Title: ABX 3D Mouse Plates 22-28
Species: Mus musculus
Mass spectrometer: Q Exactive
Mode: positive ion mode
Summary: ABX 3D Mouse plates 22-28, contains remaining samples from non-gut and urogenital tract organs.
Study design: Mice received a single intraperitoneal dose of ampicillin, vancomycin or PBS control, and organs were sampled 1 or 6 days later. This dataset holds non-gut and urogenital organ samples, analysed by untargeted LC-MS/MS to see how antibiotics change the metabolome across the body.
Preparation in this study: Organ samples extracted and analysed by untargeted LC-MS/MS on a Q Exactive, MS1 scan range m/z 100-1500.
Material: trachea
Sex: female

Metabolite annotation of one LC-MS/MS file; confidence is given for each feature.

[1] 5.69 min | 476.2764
Major [over 33%] at m/z 62.060 [C2H8NO+]; 335.257 [C21H35O3+ loss of C2H8NO4P].
Moderate [8 to 33%] at m/z 67.054 [C5H7+]; 81.070 [C6H9+]; 95.085 [C7H11+].
Minor [up to 8%] at m/z 55.055 [C4H7+]; 79.054 [C6H7+]; 91.054 [C7H7+]; 107.085 [C8H11+]; 109.101 [C8H13+]; 119.085 [C9H11+]; 124.015 [C2H7NO3P+]; 166.071; 198.053 [C5H13NO5P+]; 207.125; 250.969; 261.219; 304.262; 464.680.
-> Fragments are those of a lysophosphatidylethanolamine. Mass fits LPE 18:3, C23H42NO7P, as [M+H]+.

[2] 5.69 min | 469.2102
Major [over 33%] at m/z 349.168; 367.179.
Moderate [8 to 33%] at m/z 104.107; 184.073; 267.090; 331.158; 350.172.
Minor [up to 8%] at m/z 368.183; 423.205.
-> No confident match or formula.

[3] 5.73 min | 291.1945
Major [over 33%] at m/z 93.070 [C7H9+ loss of C11H18O3]; 291.195 [precursor].
Moderate [8 to 33%] at m/z 57.070 [C4H9+]; 67.055 [C5H7+]; 71.086 [C5H11+]; 79.054 [C6H7+]; 81.070 [C6H9+]; 85.065 [C5H9O+]; 95.086 [C7H11+ loss of C11H16O3]; 105.070 [C8H9+ loss of C10H18O3]; 107.049 [C7H7O+ loss of C11H20O2]; 107.086 [C8H11+ loss of C10H16O3]; 109.101 [C8H13+ loss of C10H14O3]; 121.101 [C9H13+ loss of C9H14O3]; 135.117 [C10H15+ loss of C8H12O3]; 145.101 [C11H13+ loss of C7H14O3]; 147.117 [C11H15+ loss of C7H12O3]; 149.096 [C10H13O+ loss of C8H14O2]; 149.132 [C11H17+ loss of C7H10O3]; 161.096 [C11H13O+ loss of C7H14O2]; 171.117 [C13H15+ loss of C5H12O3]; 193.122 [C12H17O2+ loss of C6H10O]; 217.195 [C16H25+ loss of C2H2O3]; 273.184 [C18H25O2+ loss of H2O].
Minor [up to 8%] at m/z 104.107; 119.085 [C9H11+ loss of C9H16O3]; 175.112 [C12H15O+ loss of C6H12O2]; 245.189.
-> The ion is C18H27O3+.

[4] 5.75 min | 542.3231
Major [over 33%] at m/z 104.107 [C5H14NO+]; 184.073 [C5H15NO4P+].
Moderate [8 to 33%] at m/z 86.096 [C5H12N+]; 125.000 [C2H6O4P+].
Minor [up to 8%] at m/z 60.081 [C3H10N+]; 105.110; 185.077; 542.324 [precursor].
-> Level 3: LPC 20:5 | C28H48NO7P | [M+H]+.

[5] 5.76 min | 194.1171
Major [over 33%] at m/z 135.044 [C8H7O2+ loss of C3H9N]; 194.117 [precursor].
Moderate [8 to 33%] at m/z 58.066 [C3H8N+ loss of C8H8O2].
Minor [up to 8%] at m/z 71.952; 81.070 [C6H9+ loss of C5H7NO2]; 93.070 [C7H9+ loss of C4H7NO2]; 95.085 [C7H11+ loss of C4H5NO2]; 107.049 [C7H7O+ loss of C4H9NO]; 111.968; 135.117 [C10H15+ loss of CHNO2].
-> The ion is C11H16NO2+.
Ranked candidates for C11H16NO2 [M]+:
  (4-carboxyphenyl)methyl-trimethylazanium, C[N+](C)(C)Cc1ccc(C(=O)O)cc1, p=30%
  none of these, p=70%

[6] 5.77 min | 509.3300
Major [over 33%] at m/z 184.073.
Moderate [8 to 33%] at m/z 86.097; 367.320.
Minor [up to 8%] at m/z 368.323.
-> No confident match or formula.

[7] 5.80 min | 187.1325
Major [over 33%] at m/z 67.055 [C5H7+ loss of C5H12O3]; 109.101 [C8H13+ loss of C2H6O3].
Moderate [8 to 33%] at m/z 83.086 [C6H11+ loss of C4H8O3]; 88.022; 155.106 [C9H15O2+ loss of CH4O]; 173.117 [C9H17O3+ loss of CH2].
Minor [up to 8%] at m/z 81.070 [C6H9+ loss of C4H10O3]; 95.085 [C7H11+ loss of C3H8O3]; 110.104; 119.085 [C9H11+ loss of CH8O3].
-> Ion C10H19O3+, likely [M+H]+ of C10H18O3; structure open.
Ranked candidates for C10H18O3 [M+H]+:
  Methyl 9-oxononanoate, COC(=O)CCCCCCCC=O, p=18%
  none of these, p=82%

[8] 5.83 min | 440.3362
Major [over 33%] at m/z 85.028 [C4H5O2+]; 440.336 [precursor].
Moderate [8 to 33%] at m/z 60.081 [C3H10N+]; 81.070 [C6H9+]; 95.085 [C7H11+].
Minor [up to 8%] at m/z 67.055 [C5H7+].
-> Fragments are those of a acylcarnitine. Mass fits CAR 18:2;O, C25H45NO5, as [M+H]+. Only the carbons, unsaturation and extra oxygens of the chain are known.

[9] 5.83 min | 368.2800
Major [over 33%] at m/z 308.257 [C19H34NO2+ loss of C2H4O2].
Moderate [8 to 33%] at m/z 57.070 [C4H9+]; 69.070 [C5H9+]; 71.086 [C5H11+]; 79.055 [C6H7+]; 81.070 [C6H9+]; 93.070 [C7H9+]; 95.086 [C7H11+]; 117.069 [C9H9+]; 125.096 [C8H13O+]; 270.853; 276.232 [C18H30NO+ loss of C3H8O3].
Minor [up to 8%] at m/z 97.101 [C7H13+].
-> The ion is C21H38NO4+.

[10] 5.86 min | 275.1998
Major [over 33%] at m/z 275.200 [precursor].
Moderate [8 to 33%] at m/z 105.070 [C8H9+ loss of C10H18O2]; 119.085 [C9H11+ loss of C9H16O2]; 131.085 [C10H11+ loss of C8H16O2]; 133.101 [C10H13+ loss of C8H14O2]; 145.101 [C11H13+ loss of C7H14O2]; 147.117 [C11H15+ loss of C7H12O2]; 201.163 [C15H21+ loss of C3H6O2].
Minor [up to 8%] at m/z 55.055 [C4H7+]; 67.054 [C5H7+]; 71.086 [C5H11+]; 79.054 [C6H7+ loss of C12H20O2]; 81.070 [C6H9+ loss of C12H18O2]; 88.075; 91.054 [C7H7+ loss of C11H20O2]; 93.070 [C7H9+ loss of C11H18O2]; 95.085 [C7H11+ loss of C11H16O2]; 107.049 [C7H7O+ loss of C11H20O]; 107.085 [C8H11+ loss of C10H16O2]; 117.070 [C9H9+ loss of C9H18O2]; 121.065 [C8H9O+ loss of C10H18O]; 149.096 [C10H13O+ loss of C8H14O]; 159.117 [C12H15+ loss of C6H12O2]; 161.133 [C12H17+ loss of C6H10O2]; 173.096 [C12H13O+ loss of C6H14O]; 177.127 [C12H17O+ loss of C6H10O]; 215.179 [C16H23+ loss of C2H4O2]; 257.190 [C18H25O+ loss of H2O].
-> The ion is C18H27O2+.

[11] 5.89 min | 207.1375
Major [over 33%] at m/z 93.070 [C7H9+ loss of C6H10O2]; 147.117 [C11H15+ loss of C2H4O2]; 171.117 [C13H15+ loss of 2 H2O]; 207.138 [precursor].
Moderate [8 to 33%] at m/z 67.055 [C5H7+ loss of C8H12O2]; 79.054 [C6H7+ loss of C7H12O2]; 81.070 [C6H9+ loss of C7H10O2]; 84.960; 91.054 [C7H7+ loss of C6H12O2]; 105.070 [C8H9+ loss of C5H10O2]; 107.085 [C8H11+ loss of C5H8O2]; 115.964; 119.085 [C9H11+ loss of C4H8O2]; 129.070 [C10H9+ loss of C3H10O2]; 133.101 [C10H13+ loss of C3H6O2]; 145.101 [C11H13+ loss of C2H6O2]; 161.132 [C12H17+ loss of CH2O2]; 189.127 [C13H17O+ loss of H2O].
Minor [up to 8%] at m/z 55.055 [C4H7+ loss of C9H12O2]; 95.085 [C7H11+ loss of C6H8O2]; 109.065 [C7H9O+ loss of C6H10O]; 125.986; 133.975; 143.085 [C11H11+ loss of C2H8O2]; 143.996; 161.096 [C11H13O+ loss of C2H6O].
-> The ion is C13H19O2+.

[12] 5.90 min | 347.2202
Major [over 33%] at m/z 71.086 [C5H11+]; 99.080 [C6H11O+]; 347.220 [precursor].
Moderate [8 to 33%] at m/z 129.055 [C6H9O3+]; 157.101 [C12H13+ loss of C9H18O4]; 173.096 [C12H13O+ loss of C9H18O3]; 181.047; 199.112 [C14H15O+ loss of C7H16O3]; 217.122 [C14H17O2+ loss of C7H14O2]; 297.185 [C20H25O2+ loss of CH6O2]; 315.196 [C20H27O3+ loss of CH4O]; 329.208.
Minor [up to 8%] at m/z 101.060 [C5H9O2+]; 111.044 [C6H7O2+]; 145.063; 162.965; 171.117 [C13H15+ loss of C8H16O4]; 187.134; 200.874; 201.090 [C13H13O2+ loss of C8H18O2]; 260.044; 295.864.
-> The ion is C21H31O4+.

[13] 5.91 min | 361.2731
Major [over 33%] at m/z 67.055 [C5H7+]; 69.070 [C5H9+]; 79.054 [C6H7+]; 81.070 [C6H9+]; 91.054 [C7H7+]; 93.070 [C7H9+]; 95.085 [C7H11+]; 105.070 [C8H9+]; 107.085 [C8H11+]; 119.085 [C9H11+]; 121.101 [C9H13+]; 129.055 [C6H9O3+]; 131.086 [C10H11+]; 133.101 [C10H13+]; 237.110; 361.271 [precursor].
Moderate [8 to 33%] at m/z 55.055 [C4H7+]; 57.034 [C3H5O+]; 83.086 [C6H11+]; 97.065 [C6H9O+]; 109.101 [C8H13+]; 117.070 [C9H9+]; 135.117 [C10H15+]; 145.101 [C11H13+]; 147.117 [C11H15+]; 157.101 [C12H13+]; 203.179 [C15H23+ loss of C8H14O3]; 275.161.
-> The ion is C23H37O3+.

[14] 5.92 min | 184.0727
Major [over 33%] at m/z 86.096 [C5H12N+ loss of H3PO4]; 125.000 [C2H6O4P+ loss of C3H9N]; 184.073 [precursor].
Moderate [8 to 33%] at m/z 60.081 [C3H10N+ loss of C2H5O4P].
Minor [up to 8%] at m/z 84.960.
-> The ion is C5H15NO4P+. May be an in-source fragment.

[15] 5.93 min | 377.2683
Major [over 33%] at m/z 117.070 [C9H9+]; 131.085 [C10H11+]; 145.101 [C11H13+]; 183.117 [C14H15+ loss of C9H22O4]; 201.163 [C15H21+ loss of C8H16O4]; 243.210 [C18H27+ loss of C5H10O4]; 267.210 [C20H27+ loss of C3H10O4]; 285.221 [C20H29O+ loss of C3H8O3]; 377.269 [precursor].
Moderate [8 to 33%] at m/z 67.055 [C5H7+]; 81.070 [C6H9+]; 91.054 [C7H7+]; 93.070 [C7H9+]; 95.085 [C7H11+]; 105.070 [C8H9+]; 119.085 [C9H11+]; 129.070 [C10H9+]; 157.101 [C12H13+]; 159.117 [C12H15+]; 169.101 [C13H13+]; 173.132 [C13H17+]; 187.112 [C13H15O+ loss of C10H22O3]; 187.148 [C14H19+ loss of C9H18O4]; 197.132 [C15H17+ loss of C8H20O4]; 201.126 [C14H17O+ loss of C9H20O3]; 211.148; 257.227 [C19H29+ loss of C4H8O4]; 286.224.
-> The ion is C23H37O4+.

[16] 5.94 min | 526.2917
Major [over 33%] at m/z 385.273 [C25H37O3+ loss of C2H8NO4P].
Moderate [8 to 33%] at m/z 67.055 [C5H7+]; 79.054 [C6H7+]; 81.070 [C6H9+]; 91.054 [C7H7+]; 93.070 [C7H9+]; 95.086 [C7H11+]; 105.070 [C8H9+]; 107.085 [C8H11+]; 117.070 [C9H9+]; 119.086 [C9H11+]; 131.086 [C10H11+]; 386.277.
Minor [up to 8%] at m/z 69.070 [C5H9+]; 121.101 [C9H13+]; 133.101 [C10H13+]; 145.101 [C11H13+].
-> Lipid: LPE 22:6 (C27H44NO7P, [M+H]+).

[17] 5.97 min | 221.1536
Major [over 33%] at m/z 95.049 [C6H7O+ loss of C8H14O]; 221.154 [precursor].
Moderate [8 to 33%] at m/z 67.054 [C5H7+ loss of C9H14O2]; 69.070 [C5H9+ loss of C9H12O2]; 79.054 [C6H7+ loss of C8H14O2]; 81.070 [C6H9+ loss of C8H12O2]; 84.960; 90.977; 91.054 [C7H7+ loss of C7H14O2]; 93.070 [C7H9+ loss of C7H12O2]; 95.086 [C7H11+ loss of C7H10O2]; 105.070 [C8H9+ loss of C6H12O2]; 107.049 [C7H7O+ loss of C7H14O]; 107.085 [C8H11+ loss of C6H10O2]; 111.044 [C6H7O2+ loss of C8H14]; 119.086 [C9H11+ loss of C5H10O2]; 121.065 [C8H9O+ loss of C6H12O]; 156.969; 161.132 [C12H17+ loss of C2H4O2]; 163.112 [C11H15O+ loss of C3H6O]; 179.143 [C12H19O+ loss of C2H2O]; 185.133 [C14H17+ loss of 2 H2O]; 203.143 [C14H19O+ loss of H2O].
Minor [up to 8%] at m/z 55.055 [C4H7+ loss of C10H14O2]; 109.065 [C7H9O+ loss of C7H12O]; 121.101 [C9H13+ loss of C5H8O2]; 138.959; 161.096 [C11H13O+ loss of C3H8O].
-> The ion is C14H21O2+.

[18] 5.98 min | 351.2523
Major [over 33%] at m/z 71.086 [C5H11+]; 81.070 [C6H9+]; 93.070 [C7H9+]; 99.080 [C6H11O+]; 135.117 [C10H15+]; 179.143 [C12H19O+ loss of C9H16O3]; 277.216 [C18H29O2+ loss of C3H6O2]; 351.252 [precursor].
Moderate [8 to 33%] at m/z 57.034 [C3H5O+]; 57.070 [C4H9+]; 67.055 [C5H7+]; 69.070 [C5H9+]; 79.054 [C6H7+]; 83.086 [C6H11+]; 85.065 [C5H9O+]; 91.054 [C7H7+]; 95.085 [C7H11+]; 105.070 [C8H9+]; 107.085 [C8H11+]; 109.101 [C8H13+]; 119.085 [C9H11+]; 121.101 [C9H13+]; 133.101 [C10H13+]; 137.096 [C9H13O+]; 147.117 [C11H15+]; 149.132 [C11H17+]; 151.112 [C10H15O+]; 161.132 [C12H17+ loss of C9H18O4].
-> The ion is C21H35O4+.

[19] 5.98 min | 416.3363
Major [over 33%] at m/z 85.029 [C4H5O2+]; 416.337 [precursor].
Moderate [8 to 33%] at m/z 60.081 [C3H10N+].
Minor [up to 8%] at m/z 144.102 [C7H14NO2+]; 145.049 [C6H9O4+].
-> [M+H]+ of CAR 16:0;O, C23H45NO5 (rule-based lipid annotation).

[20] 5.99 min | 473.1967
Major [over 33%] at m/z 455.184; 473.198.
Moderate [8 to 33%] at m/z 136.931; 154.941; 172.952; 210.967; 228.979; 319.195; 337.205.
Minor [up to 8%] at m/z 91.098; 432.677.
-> No annotation.

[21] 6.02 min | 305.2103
Major [over 33%] at m/z 71.086 [C5H11+]; 81.070 [C6H9+]; 93.070 [C7H9+]; 95.086 [C7H11+]; 107.049 [C7H7O+ loss of C12H22O2]; 135.080 [C9H11O+ loss of C10H18O2]; 149.096 [C10H13O+ loss of C9H16O2]; 163.112 [C11H15O+ loss of C8H14O2]; 175.112 [C12H15O+ loss of C7H14O2]; 177.127 [C12H17O+ loss of C7H12O2]; 273.185; 305.210 [precursor].
Moderate [8 to 33%] at m/z 55.018 [C3H3O+]; 79.055 [C6H7+]; 91.054 [C7H7+]; 97.065 [C6H9O+]; 99.080 [C6H11O+]; 105.070 [C8H9+]; 107.086 [C8H11+ loss of C11H18O3]; 119.086 [C9H11+ loss of C10H18O3]; 121.065 [C8H9O+ loss of C11H20O2]; 131.086 [C10H11+ loss of C9H18O3]; 147.080 [C10H11O+ loss of C9H18O2]; 151.112; 157.101 [C12H13+ loss of C7H16O3]; 161.096 [C11H13O+ loss of C8H16O2]; 171.117 [C13H15+ loss of C6H14O3]; 255.174.
-> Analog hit: FA 18:3;O2 | [M+H-H2O]+ | delta +12.0000 | +C. 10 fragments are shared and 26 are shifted. Ion formula C19H29O3+. The scaffold is a hypothesis.

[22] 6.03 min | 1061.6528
Major [over 33%] at m/z 104.107 [C5H14NO+].
Moderate [8 to 33%] at m/z 86.096 [C5H12N+]; 146.981 [C2H5NaO4P+]; 483.248; 542.322.
-> The ion is C52H100N2NaO14P2+.
